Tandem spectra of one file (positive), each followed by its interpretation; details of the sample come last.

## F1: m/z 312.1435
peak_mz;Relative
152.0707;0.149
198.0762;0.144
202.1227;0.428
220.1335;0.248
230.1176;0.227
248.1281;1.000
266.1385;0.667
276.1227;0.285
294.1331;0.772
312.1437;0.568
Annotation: [M+H]+ of C15H21NO6. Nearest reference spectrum 3-Pyrrolidineacetic acid, 2-carboxy-4-[(1Z,3E,5R)-5-carboxy-1-methyl-1,3-hexadien-1-yl]-, (2S,3S,4S)-, C(=CC=C(C)C1CNC(C(=O)O)C1CC(=O)O)C(C)C(=O)O; the fit is partial, so an isomer is as likely. Class: Organic acids and derivatives / Carboxylic acids and derivatives. Retention time: 2.7 min.
Peaks: 312.1437 = precursor; 294.1331 = C15H20NO5+; 276.1227 = C15H18NO4+; 266.1385 = C14H20NO4+; 248.1281 = C14H18NO3+; 230.1176 = C14H16NO2+; 220.1335 = C13H18NO2+; 202.1227 = C13H16NO+; 198.0762 = C9H12NO4+; 152.0707 = C8H10NO2+

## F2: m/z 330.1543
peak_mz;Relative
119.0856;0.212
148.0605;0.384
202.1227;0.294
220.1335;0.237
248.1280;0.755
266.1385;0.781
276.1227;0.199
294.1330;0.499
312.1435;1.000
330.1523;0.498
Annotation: Ion formula C15H24NO7+; adduct and structure open. Confidence 0.98. Retention time: 2.3 min.
Peaks: 330.1523 = precursor; 312.1435 = C15H22NO6+; 294.1330 = C15H20NO5+; 276.1227 = C15H18NO4+; 266.1385 = C14H20NO4+; 248.1280 = C14H18NO3+; 220.1335 = C13H18NO2+; 202.1227 = C13H16NO+; 148.0605 = C5H10NO4+; 119.0856 = C9H11+

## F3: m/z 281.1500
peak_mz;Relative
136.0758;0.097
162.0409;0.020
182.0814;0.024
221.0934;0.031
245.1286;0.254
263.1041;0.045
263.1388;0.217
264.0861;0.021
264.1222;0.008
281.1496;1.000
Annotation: Ion formula C14H21N2O4+; adduct and structure open. Confidence 1.00. Retention time: 2.0 min.
Peaks: 281.1496 = precursor; 263.1388 = C14H19N2O3+; 245.1286 = C14H17N2O2+; 182.0814 = C9H12NO3+; 136.0758 = C8H10NO+

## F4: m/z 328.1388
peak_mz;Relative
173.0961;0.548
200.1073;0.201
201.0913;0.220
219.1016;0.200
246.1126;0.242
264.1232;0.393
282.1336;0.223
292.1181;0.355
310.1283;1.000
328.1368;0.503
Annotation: No confident match or formula. Retention time: 2.6 min.

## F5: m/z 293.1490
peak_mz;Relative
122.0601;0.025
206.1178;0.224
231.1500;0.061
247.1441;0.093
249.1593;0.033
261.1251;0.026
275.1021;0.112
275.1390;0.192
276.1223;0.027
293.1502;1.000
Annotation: Ion formula C15H21N2O4+; adduct and structure open. Confidence 0.99. Retention time: 2.8 min.
Peaks: 293.1502 = precursor; 276.1223 = C15H18NO4+; 275.1390 = C15H19N2O3+; 249.1593 = C14H21N2O2+; 247.1441 = C14H19N2O2+; 231.1500 = C14H19N2O+; 206.1178 = C12H16NO2+; 122.0601 = C7H8NO+

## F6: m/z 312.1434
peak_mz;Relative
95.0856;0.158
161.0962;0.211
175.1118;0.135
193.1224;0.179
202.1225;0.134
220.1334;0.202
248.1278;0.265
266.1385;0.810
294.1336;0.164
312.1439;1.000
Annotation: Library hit: 3-Pyrrolidineacetic acid, 2-carboxy-4-[(1Z,3E,5R)-5-carboxy-1-methyl-1,3-hexadien-1-yl]-, (2S,3S,4S)-; C15H21NO6; [M+H]+; C(C)(C=CC=C(C)C1CNC(C(=O)O)C1CC(=O)O)C(=O)O. Belongs to Organic acids and derivatives / Carboxylic acids and derivatives. Retention time: 3.0 min.
Peaks: 312.1439 = precursor; 294.1336 = C15H20NO5+; 266.1385 = C14H20NO4+; 248.1278 = C14H18NO3+; 220.1334 = C13H18NO2+; 202.1225 = C13H16NO+; 193.1224 = C12H17O2+; 175.1118 = C12H15O+; 161.0962 = C11H13O+; 95.0856 = C7H11+

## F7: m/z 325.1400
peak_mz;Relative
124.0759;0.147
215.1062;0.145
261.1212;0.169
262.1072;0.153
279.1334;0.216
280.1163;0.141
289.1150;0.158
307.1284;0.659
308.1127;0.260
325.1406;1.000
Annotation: Ion formula C15H21N2O6+; adduct and structure open. Confidence 0.99. Retention time: 2.9 min.
Peaks: 325.1406 = precursor; 308.1127 = C15H18NO6+; 307.1284 = C15H19N2O5+; 279.1334 = C14H19N2O4+; 262.1072 = C14H16NO4+; 215.1062 = C14H15O2+; 124.0759 = C7H10NO+

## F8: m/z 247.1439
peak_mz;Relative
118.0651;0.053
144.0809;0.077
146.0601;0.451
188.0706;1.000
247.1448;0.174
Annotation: Ion formula C14H19N2O2+; adduct and structure open. Possibly formed in the source. Confidence 1.00. Retention time: 3.0 min.
Peaks: 247.1448 = precursor; 188.0706 = C11H10NO2+; 146.0601 = C9H8NO+; 144.0809 = C10H10N+; 118.0651 = C8H8N+

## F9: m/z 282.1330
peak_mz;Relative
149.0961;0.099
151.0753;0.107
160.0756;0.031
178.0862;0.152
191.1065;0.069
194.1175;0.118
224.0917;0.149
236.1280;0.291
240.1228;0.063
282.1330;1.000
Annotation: Likely formula C14H19NO5 ([M+H]+, ion C14H20NO5+). Class: Carboxylic acids and derivatives. Confidence 0.96. Retention time: 2.0 min.
Ranked candidates for C14H19NO5 [M+H]+: 22% CC(=O)C=CC=C(C)C1CNC(C(=O)O)C1CC(=O)O (in silico); 78% something else
Peaks: 282.1330 = precursor; 240.1228 = C12H18NO4+; 236.1280 = C13H18NO3+; 224.0917 = C11H14NO4+; 194.1175 = C11H16NO2+; 191.1065 = C12H15O2+; 178.0862 = C10H12NO2+; 160.0756 = C10H10NO+; 151.0753 = C9H11O2+; 149.0961 = C10H13O+

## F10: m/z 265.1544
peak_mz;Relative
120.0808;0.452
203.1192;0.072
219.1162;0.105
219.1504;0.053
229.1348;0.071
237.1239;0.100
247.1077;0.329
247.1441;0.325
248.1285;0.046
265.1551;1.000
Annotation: Likely formula C14H20N2O3 ([M+H]+, ion C14H21N2O3+). Class: Carboxylic acids and derivatives. Confidence 0.97. Retention time: 2.9 min.
Peaks: 265.1551 = precursor; 248.1285 = C14H18NO3+; 247.1441 = C14H19N2O2+; 237.1239 = C12H17N2O3+; 120.0808 = C8H10N+

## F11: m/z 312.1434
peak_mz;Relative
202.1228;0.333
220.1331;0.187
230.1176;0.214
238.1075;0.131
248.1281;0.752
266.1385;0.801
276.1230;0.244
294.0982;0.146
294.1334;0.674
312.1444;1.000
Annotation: [M+H]+ of C15H21NO6. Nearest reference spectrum 3-Pyrrolidineacetic acid, 2-carboxy-4-[(1Z,3E,5R)-5-carboxy-1-methyl-1,3-hexadien-1-yl]-, (2S,3S,4S)-, CC(=CC=CC(C)C(=O)O)C1CNC(C(=O)O)C1CC(=O)O; the fit is partial, so an isomer is as likely. Retention time: 2.6 min.
Peaks: 312.1444 = precursor; 294.1334 = C15H20NO5+; 276.1230 = C15H18NO4+; 266.1385 = C14H20NO4+; 248.1281 = C14H18NO3+; 230.1176 = C14H16NO2+; 220.1331 = C13H18NO2+; 202.1228 = C13H16NO+

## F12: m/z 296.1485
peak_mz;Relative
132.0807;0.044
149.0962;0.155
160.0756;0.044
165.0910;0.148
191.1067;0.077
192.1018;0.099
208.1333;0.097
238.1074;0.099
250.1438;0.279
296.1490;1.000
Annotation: Likely formula C15H21NO5 ([M+H]+, ion C15H22NO5+). Confidence 0.90. Retention time: 3.1 min.
Peaks: 296.1490 = precursor; 250.1438 = C14H20NO3+; 238.1074 = C12H16NO4+; 208.1333 = C12H18NO2+; 192.1018 = C11H14NO2+; 191.1067 = C12H15O2+; 165.0910 = C10H13O2+; 160.0756 = C10H10NO+; 149.0962 = C10H13O+; 132.0807 = C9H10N+

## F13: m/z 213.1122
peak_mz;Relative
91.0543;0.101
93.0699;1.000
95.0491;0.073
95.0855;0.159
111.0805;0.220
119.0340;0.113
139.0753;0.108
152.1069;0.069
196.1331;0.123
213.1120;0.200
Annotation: Ion formula C11H17O4+; adduct and structure open. Confidence 1.00. Retention time: 3.2 min.
Peaks: 213.1120 = precursor; 139.0753 = C8H11O2+; 119.0340 = C4H7O4+; 111.0805 = C7H11O+; 95.0855 = C7H11+; 95.0491 = C6H7O+; 93.0699 = C7H9+; 91.0543 = C7H7+

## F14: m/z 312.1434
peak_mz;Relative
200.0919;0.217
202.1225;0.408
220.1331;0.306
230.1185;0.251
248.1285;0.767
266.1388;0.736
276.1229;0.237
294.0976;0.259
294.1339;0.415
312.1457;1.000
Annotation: Best ion formula, uncertain: C15H22NO6+. Confidence 0.87. Retention time: 2.3 min.
Peaks: 312.1457 = precursor; 294.1339 = C15H20NO5+; 276.1229 = C15H18NO4+; 266.1388 = C14H20NO4+; 248.1285 = C14H18NO3+; 230.1185 = C14H16NO2+; 220.1331 = C13H18NO2+; 202.1225 = C13H16NO+; 200.0919 = C9H14NO4+

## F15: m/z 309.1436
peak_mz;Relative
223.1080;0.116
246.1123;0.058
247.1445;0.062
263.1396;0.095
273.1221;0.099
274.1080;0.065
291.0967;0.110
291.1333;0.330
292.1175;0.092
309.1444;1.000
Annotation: Ion formula C15H21N2O5+; adduct and structure open. Confidence 0.99. Retention time: 2.7 min.
Peaks: 309.1444 = precursor; 292.1175 = C15H18NO5+; 291.1333 = C15H19N2O4+; 274.1080 = C15H16NO4+; 263.1396 = C14H19N2O3+; 247.1445 = C14H19N2O2+; 246.1123 = C14H16NO3+; 223.1080 = C11H15N2O3+

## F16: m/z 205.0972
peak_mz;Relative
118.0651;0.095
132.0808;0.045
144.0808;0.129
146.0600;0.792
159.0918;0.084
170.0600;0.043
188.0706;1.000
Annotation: [M+H]+, C11H12N2O2, NC(Cc1c[nH]c2ccccc12)C(=O)O, Tryptophan [level 2] The spectrum does not separate it from O=C(O)CNCc1c[nH]c2ccccc12. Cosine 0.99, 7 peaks. Retention time: 2.5 min.
Peaks: 188.0706 = C11H10NO2+; 170.0600 = C11H8NO+; 159.0918 = C10H11N2+; 146.0600 = C9H8NO+; 144.0808 = C10H10N+; 132.0808 = C9H10N+; 118.0651 = C8H8N+

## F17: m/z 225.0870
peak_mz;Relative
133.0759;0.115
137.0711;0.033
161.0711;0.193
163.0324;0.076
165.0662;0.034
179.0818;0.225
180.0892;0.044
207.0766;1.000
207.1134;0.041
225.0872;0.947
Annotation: Likely formula C10H12N2O4 ([M+H]+, ion C10H13N2O4+). Confidence 0.91. Retention time: 2.9 min.
Ranked candidates for C10H12N2O4 [M+H]+: 23% 3-[5-(2-carboxyethyl)pyrazin-2-yl]propanoic acid, O=C(O)CCc1cnc(CCC(=O)O)cn1; 77% something else
Peaks: 225.0872 = precursor; 207.0766 = C10H11N2O3+; 179.0818 = C9H11N2O2+; 161.0711 = C9H9N2O+; 133.0759 = C8H9N2+

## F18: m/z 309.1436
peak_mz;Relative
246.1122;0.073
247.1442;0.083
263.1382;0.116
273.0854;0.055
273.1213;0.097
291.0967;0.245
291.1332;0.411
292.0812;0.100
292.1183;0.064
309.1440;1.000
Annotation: Ion formula C15H21N2O5+; adduct and structure open. Confidence 0.99. Retention time: 2.9 min.
Peaks: 309.1440 = precursor; 292.1183 = C15H18NO5+; 291.1332 = C15H19N2O4+; 247.1442 = C14H19N2O2+; 246.1122 = C14H16NO3+

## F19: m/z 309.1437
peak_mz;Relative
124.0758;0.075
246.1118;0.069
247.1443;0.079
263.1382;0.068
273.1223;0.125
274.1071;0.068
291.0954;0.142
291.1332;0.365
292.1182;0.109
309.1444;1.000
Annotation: Ion formula C15H21N2O5+; adduct and structure open. Confidence 0.99. Retention time: 2.7 min.
Peaks: 309.1444 = precursor; 292.1182 = C15H18NO5+; 291.1332 = C15H19N2O4+; 274.1071 = C15H16NO4+; 247.1443 = C14H19N2O2+; 246.1118 = C14H16NO3+; 124.0758 = C7H10NO+

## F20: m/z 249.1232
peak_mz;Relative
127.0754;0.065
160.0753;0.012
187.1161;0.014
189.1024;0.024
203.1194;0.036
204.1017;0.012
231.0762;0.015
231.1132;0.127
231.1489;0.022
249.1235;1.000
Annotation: Ion formula C13H17N2O3+; adduct and structure open. Confidence 0.98. Retention time: 2.6 min.
Peaks: 249.1235 = precursor; 231.1132 = C13H15N2O2+; 204.1017 = C12H14NO2+; 189.1024 = C11H13N2O+; 160.0753 = C10H10NO+; 127.0754 = C7H11O2+

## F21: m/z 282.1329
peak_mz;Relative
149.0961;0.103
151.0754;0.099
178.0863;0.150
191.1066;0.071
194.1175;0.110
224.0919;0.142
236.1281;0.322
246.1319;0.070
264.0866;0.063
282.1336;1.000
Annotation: Likely formula C14H19NO5 ([M+H]+, ion C14H20NO5+). Class: Carboxylic acids and derivatives. Confidence 0.94. Retention time: 2.1 min.
Ranked candidates for C14H19NO5 [M+H]+: 22% CC(=O)C=CC=C(C)C1CNC(C(=O)O)C1CC(=O)O (in silico); 78% something else
Peaks: 282.1336 = precursor; 236.1281 = C13H18NO3+; 224.0919 = C11H14NO4+; 194.1175 = C11H16NO2+; 191.1066 = C12H15O2+; 178.0863 = C10H12NO2+; 151.0754 = C9H11O2+; 149.0961 = C10H13O+

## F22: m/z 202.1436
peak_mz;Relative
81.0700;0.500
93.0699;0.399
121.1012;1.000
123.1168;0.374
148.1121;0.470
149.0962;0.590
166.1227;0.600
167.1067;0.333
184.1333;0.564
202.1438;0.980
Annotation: Likely formula C10H19NO3 ([M+H]+, ion C10H20NO3+). Confidence 0.93. Retention time: 3.1 min.
Peaks: 202.1438 = precursor; 184.1333 = C10H18NO2+; 167.1067 = C10H15O2+; 166.1227 = C10H16NO+; 149.0962 = C10H13O+; 148.1121 = C10H14N+; 123.1168 = C9H15+; 93.0699 = C7H9+; 81.0700 = C6H9+

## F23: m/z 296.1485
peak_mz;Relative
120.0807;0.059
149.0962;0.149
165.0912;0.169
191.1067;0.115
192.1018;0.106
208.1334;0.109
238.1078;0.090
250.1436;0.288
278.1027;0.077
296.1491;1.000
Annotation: Likely formula C15H21NO5 ([M+H]+, ion C15H22NO5+). Confidence 0.90. Retention time: 3.0 min.
Peaks: 296.1491 = precursor; 250.1436 = C14H20NO3+; 238.1078 = C12H16NO4+; 208.1334 = C12H18NO2+; 192.1018 = C11H14NO2+; 191.1067 = C12H15O2+; 165.0912 = C10H13O2+; 149.0962 = C10H13O+; 120.0807 = C8H10N+

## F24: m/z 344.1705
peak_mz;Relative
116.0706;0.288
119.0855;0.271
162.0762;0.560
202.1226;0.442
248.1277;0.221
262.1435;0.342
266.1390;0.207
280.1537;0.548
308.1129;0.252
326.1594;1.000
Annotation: Ion formula C16H26NO7+; adduct and structure open. Confidence 1.00. Retention time: 3.0 min.
Peaks: 326.1594 = C16H24NO6+; 280.1537 = C15H22NO4+; 266.1390 = C14H20NO4+; 262.1435 = C15H20NO3+; 248.1277 = C14H18NO3+; 202.1226 = C13H16NO+; 162.0762 = C6H12NO4+; 119.0855 = C9H11+; 116.0706 = C5H10NO2+

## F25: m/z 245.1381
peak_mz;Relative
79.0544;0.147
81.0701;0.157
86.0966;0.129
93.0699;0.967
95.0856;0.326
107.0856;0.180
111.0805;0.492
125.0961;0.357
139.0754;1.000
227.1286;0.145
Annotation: No annotation. Retention time: 3.1 min.

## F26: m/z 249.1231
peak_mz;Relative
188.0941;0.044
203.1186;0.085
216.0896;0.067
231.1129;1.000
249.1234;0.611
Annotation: Likely formula C13H16N2O3 ([M+H]+, ion C13H17N2O3+). Confidence 0.74. Retention time: 2.8 min.
Ranked candidates for C13H16N2O3 [M+H]+: 7% CC1=C(N2CC2)C(=O)C(CCO)=C(N2CC2)C1=O; 7% Cc1c(CO)c2c(n1C)C(=O)C=C(N(C)C)C2=O; 86% something else
Peaks: 249.1234 = precursor; 231.1129 = C13H15N2O2+; 203.1186 = C12H15N2O+

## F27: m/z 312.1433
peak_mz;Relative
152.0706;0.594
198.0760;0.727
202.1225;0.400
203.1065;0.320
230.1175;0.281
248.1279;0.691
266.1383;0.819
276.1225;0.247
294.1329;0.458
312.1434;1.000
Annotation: Tentative: 3-Pyrrolidineacetic acid, 2-carboxy-4-[(1Z,3E,5R)-5-carboxy-1-methyl-1,3-hexadien-1-yl]-, (2S,3S,4S)- (C15H21NO6, [M+H]+), CC(=CC=CC(C)C(=O)O)C1CNC(C(=O)O)C1CC(=O)O, or a close isomer. Class: Carboxylic acids and derivatives. Retention time: 3.1 min.
Peaks: 312.1434 = precursor; 294.1329 = C15H20NO5+; 276.1225 = C15H18NO4+; 266.1383 = C14H20NO4+; 248.1279 = C14H18NO3+; 230.1175 = C14H16NO2+; 203.1065 = C13H15O2+; 202.1225 = C13H16NO+; 198.0760 = C9H12NO4+; 152.0706 = C8H10NO2+

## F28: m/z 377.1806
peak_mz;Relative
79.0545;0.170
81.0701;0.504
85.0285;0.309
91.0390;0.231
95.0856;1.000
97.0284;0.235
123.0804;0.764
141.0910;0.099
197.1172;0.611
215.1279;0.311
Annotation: Best ion formula, uncertain: C17H29O9+. Confidence 0.83. Retention time: 3.2 min.
Peaks: 215.1279 = C11H19O4+; 197.1172 = C11H17O3+; 141.0910 = C8H13O2+; 123.0804 = C8H11O+; 97.0284 = C5H5O2+; 95.0856 = C7H11+; 91.0390 = C3H7O3+; 85.0285 = C4H5O2+; 81.0701 = C6H9+; 79.0545 = C6H7+

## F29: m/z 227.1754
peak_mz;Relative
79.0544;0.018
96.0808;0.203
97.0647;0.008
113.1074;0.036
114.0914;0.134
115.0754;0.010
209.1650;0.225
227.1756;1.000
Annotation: Ion formula C12H23N2O2+; adduct and structure open. Confidence 0.99. Retention time: 2.4 min.
Peaks: 227.1756 = precursor; 209.1650 = C12H21N2O+; 115.0754 = C6H11O2+; 114.0914 = C6H12NO+; 113.1074 = C6H13N2+; 96.0808 = C6H10N+; 79.0544 = C6H7+

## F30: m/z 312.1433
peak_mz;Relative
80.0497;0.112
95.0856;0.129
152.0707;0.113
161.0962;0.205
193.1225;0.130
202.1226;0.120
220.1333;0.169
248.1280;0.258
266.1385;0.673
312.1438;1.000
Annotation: Neutral formula C15H21NO6 ([M+H]+); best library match 3-Pyrrolidineacetic acid, 2-carboxy-4-[(1Z,3E,5R)-5-carboxy-1-methyl-1,3-hexadien-1-yl]-, (2S,3S,4S)-, SMILES OC(=O)CC1C(C(C)=CC=CC(C)C(=O)O)CNC1C(=O)O. Retention time: 3.1 min.
Peaks: 312.1438 = precursor; 266.1385 = C14H20NO4+; 248.1280 = C14H18NO3+; 220.1333 = C13H18NO2+; 202.1226 = C13H16NO+; 193.1225 = C12H17O2+; 161.0962 = C11H13O+; 152.0707 = C8H10NO2+; 95.0856 = C7H11+; 80.0497 = C5H6N+

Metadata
Source given for the study: environmental samples
MS platform: Q Exactive
This injection: material: seawater dissolved organic matter; latitude and longitude as deposited: 34.85 N, 121.58 W; method: C18 reverse phase, positive ESI, Q Exactive; extract: PPL solid-phase extraction, methanol elution
Project: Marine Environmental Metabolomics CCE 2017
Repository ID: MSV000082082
